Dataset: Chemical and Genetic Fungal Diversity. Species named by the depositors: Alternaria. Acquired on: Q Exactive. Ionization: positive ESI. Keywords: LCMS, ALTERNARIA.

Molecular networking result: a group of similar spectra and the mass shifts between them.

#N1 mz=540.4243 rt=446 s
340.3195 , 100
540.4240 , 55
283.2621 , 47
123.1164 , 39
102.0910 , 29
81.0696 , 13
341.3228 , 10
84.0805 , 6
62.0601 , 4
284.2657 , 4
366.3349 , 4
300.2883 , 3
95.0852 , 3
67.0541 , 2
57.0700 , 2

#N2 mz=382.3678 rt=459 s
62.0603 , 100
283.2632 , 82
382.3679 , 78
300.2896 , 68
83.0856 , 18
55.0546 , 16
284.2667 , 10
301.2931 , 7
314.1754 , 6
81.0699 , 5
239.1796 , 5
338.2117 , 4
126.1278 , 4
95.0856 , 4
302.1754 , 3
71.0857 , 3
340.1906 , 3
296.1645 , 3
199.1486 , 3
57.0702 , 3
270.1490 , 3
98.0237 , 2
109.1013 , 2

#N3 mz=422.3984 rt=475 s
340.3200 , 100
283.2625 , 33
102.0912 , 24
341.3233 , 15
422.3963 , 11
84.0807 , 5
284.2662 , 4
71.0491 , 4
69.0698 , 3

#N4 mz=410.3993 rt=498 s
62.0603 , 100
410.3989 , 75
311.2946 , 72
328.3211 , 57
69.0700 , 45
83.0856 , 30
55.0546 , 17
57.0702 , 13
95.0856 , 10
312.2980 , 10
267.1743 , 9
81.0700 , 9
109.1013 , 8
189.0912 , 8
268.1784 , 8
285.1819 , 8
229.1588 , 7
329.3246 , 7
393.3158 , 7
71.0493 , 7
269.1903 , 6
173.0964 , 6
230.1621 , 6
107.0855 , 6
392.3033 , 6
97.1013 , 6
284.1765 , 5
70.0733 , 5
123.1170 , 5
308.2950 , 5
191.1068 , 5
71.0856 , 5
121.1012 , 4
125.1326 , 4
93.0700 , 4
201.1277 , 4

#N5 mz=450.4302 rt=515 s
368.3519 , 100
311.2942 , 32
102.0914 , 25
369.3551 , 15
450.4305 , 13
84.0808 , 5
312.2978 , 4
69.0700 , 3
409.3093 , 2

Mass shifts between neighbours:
N2 to N4: +28.0315, +C2H4
N2 to N3: +40.0306, +C3H4
N3 to N5: +28.0318, +C2H4
N3 to N1: +118.0259, +C4H6O4

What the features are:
N4: [M+H]+ of NAE 24:1, C26H51NO2 (rule-based lipid annotation).
N2: [M+H]+ of NAE 22:1, C24H47NO2 (rule-based lipid annotation). The chain is known only by its carbons and double bonds.
N3: Ion formula C27H52NO2+; adduct and structure open.
N5: Ion formula C29H56NO2+; adduct and structure open.
N1: Ion formula C31H58NO6+; adduct and structure open.
